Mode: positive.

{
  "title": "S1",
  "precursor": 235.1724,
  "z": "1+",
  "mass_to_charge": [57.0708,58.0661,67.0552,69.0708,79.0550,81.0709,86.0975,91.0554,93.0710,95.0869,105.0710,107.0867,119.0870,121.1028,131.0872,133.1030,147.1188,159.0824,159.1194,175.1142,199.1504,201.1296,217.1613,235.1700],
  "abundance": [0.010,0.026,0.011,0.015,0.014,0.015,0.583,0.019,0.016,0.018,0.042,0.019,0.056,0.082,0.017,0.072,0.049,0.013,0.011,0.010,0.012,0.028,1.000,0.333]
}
No annotation. It comes off at 6.2 min.

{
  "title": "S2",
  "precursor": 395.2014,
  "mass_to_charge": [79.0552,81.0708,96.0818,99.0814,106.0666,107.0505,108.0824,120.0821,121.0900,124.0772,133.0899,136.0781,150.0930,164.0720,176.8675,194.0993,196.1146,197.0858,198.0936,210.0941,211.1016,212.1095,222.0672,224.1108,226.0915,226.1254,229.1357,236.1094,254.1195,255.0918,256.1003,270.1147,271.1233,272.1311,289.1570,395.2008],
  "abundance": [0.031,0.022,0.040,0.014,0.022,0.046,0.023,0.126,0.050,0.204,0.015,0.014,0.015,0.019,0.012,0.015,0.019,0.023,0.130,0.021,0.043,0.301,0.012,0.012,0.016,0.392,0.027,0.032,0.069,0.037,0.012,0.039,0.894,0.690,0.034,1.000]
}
No confident match or formula. It comes off at 5.6 min.

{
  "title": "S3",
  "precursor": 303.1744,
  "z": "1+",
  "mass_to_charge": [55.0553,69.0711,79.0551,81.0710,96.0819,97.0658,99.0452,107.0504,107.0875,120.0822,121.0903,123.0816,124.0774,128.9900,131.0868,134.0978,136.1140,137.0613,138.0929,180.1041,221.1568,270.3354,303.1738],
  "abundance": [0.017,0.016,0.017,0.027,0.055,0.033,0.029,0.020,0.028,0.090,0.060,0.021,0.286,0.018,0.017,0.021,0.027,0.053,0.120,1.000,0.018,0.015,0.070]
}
Unassigned. It comes off at 4.9 min.

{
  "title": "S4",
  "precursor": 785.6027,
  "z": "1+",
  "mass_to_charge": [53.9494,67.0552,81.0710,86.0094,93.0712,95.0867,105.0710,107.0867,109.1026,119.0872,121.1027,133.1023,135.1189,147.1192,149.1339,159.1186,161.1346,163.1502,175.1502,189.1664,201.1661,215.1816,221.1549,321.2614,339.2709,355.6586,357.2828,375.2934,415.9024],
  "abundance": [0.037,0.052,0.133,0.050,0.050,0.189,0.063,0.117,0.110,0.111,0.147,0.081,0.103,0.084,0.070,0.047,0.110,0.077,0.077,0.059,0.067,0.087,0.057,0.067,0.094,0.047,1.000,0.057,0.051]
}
No confident match or formula. It comes off at 7.0 min.

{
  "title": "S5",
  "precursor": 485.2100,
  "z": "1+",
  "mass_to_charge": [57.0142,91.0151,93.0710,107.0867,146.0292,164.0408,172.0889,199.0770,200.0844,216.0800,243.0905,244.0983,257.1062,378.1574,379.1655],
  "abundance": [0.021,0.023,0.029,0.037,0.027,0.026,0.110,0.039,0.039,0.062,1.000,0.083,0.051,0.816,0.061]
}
Unassigned. It comes off at 5.0 min.

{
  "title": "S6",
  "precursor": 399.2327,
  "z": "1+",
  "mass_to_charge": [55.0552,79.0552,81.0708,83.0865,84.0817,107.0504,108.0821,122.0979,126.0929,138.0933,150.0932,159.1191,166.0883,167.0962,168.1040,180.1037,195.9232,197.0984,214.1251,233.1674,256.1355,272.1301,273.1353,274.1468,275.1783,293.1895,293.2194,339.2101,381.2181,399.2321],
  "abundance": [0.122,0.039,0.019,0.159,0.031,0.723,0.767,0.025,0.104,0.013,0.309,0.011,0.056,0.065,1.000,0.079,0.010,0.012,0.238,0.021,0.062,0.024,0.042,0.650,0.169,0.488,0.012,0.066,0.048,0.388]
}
No confident match or formula. It comes off at 5.8 min.

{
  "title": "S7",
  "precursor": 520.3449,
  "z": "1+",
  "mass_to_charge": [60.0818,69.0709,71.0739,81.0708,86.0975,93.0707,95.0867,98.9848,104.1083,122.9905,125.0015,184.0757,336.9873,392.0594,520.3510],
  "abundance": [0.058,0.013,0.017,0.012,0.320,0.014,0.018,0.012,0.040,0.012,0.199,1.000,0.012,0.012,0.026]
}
Unassigned. It comes off at 7.3 min.

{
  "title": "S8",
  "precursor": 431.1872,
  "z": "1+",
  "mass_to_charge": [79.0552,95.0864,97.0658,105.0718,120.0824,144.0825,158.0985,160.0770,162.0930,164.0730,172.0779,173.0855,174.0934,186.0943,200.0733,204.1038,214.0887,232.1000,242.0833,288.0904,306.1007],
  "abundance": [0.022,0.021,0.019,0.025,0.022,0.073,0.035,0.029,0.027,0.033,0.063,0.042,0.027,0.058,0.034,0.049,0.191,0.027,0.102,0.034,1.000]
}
Unassigned. It comes off at 5.0 min.

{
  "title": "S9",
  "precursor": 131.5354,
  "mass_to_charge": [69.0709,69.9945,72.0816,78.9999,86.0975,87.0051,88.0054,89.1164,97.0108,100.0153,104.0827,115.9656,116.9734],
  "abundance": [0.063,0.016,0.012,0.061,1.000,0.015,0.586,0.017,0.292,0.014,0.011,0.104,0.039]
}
Unassigned. It comes off at 6.9 min.

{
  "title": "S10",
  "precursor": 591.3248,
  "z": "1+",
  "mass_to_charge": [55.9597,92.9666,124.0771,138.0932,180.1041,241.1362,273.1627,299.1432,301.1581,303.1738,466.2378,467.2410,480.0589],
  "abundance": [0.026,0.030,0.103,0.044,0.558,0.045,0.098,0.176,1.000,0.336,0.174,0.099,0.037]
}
Not annotated. It comes off at 7.5 min.

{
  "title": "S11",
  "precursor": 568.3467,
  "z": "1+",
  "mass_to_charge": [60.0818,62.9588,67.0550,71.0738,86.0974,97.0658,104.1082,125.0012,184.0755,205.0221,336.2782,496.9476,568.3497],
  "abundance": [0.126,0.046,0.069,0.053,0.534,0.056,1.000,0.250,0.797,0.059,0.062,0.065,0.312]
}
No annotation. It comes off at 7.4 min.

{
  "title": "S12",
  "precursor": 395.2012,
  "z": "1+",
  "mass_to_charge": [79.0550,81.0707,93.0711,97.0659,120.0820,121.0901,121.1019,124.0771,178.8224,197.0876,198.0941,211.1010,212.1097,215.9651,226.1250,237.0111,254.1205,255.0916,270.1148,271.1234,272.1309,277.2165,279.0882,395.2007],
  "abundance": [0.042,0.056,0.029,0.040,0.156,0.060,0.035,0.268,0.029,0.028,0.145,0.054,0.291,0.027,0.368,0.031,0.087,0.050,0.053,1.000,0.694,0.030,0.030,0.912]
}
No annotation. It comes off at 5.2 min.

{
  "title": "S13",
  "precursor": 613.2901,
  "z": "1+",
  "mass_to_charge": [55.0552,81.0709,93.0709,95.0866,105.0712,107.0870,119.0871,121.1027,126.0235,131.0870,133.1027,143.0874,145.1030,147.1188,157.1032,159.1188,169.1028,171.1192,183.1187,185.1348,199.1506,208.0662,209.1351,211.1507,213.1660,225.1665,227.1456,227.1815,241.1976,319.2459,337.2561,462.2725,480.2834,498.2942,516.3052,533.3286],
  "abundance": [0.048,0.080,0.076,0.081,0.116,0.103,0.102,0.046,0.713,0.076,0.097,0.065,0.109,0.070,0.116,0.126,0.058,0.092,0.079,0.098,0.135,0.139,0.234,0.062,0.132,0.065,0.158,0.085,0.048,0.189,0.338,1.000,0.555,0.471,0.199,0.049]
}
Unassigned. It comes off at 5.1 min.

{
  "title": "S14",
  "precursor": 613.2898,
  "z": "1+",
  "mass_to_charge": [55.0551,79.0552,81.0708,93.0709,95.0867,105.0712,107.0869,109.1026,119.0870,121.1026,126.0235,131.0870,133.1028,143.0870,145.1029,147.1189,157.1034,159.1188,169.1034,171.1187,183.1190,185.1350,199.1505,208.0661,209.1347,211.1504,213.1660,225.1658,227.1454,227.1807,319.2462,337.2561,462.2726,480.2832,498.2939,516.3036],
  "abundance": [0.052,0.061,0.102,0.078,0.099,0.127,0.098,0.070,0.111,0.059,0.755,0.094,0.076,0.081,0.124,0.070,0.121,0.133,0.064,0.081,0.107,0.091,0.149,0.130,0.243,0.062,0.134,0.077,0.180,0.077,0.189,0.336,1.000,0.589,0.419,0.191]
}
Not annotated. It comes off at 5.8 min.

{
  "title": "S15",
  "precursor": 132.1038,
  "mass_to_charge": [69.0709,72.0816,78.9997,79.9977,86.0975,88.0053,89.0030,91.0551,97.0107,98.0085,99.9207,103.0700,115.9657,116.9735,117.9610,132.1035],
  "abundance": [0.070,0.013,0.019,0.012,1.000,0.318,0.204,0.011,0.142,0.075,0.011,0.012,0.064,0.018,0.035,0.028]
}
Unknown. It comes off at 6.0 min.

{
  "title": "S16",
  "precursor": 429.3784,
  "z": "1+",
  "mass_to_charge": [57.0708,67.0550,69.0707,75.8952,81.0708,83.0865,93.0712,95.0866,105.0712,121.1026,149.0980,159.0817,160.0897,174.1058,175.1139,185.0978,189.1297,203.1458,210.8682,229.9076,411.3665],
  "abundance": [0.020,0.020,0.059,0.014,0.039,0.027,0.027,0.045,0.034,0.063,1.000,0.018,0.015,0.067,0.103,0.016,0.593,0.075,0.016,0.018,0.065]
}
No annotation. It comes off at 7.4 min.

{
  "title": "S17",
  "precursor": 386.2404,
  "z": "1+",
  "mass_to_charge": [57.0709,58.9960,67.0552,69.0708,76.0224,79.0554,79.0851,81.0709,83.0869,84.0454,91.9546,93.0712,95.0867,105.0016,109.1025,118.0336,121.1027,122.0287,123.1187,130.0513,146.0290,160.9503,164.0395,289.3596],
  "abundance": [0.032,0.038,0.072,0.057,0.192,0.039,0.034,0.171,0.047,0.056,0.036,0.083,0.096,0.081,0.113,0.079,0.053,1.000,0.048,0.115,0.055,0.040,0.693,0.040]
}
Not annotated. It comes off at 6.7 min.

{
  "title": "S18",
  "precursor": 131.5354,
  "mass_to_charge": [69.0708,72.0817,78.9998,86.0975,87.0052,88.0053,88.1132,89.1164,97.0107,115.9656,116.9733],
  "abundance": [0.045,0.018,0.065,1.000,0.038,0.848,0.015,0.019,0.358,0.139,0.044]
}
Not annotated. It comes off at 7.6 min.

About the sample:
Species: Mus musculus
Mass spectrometer: Q Exactive
Study: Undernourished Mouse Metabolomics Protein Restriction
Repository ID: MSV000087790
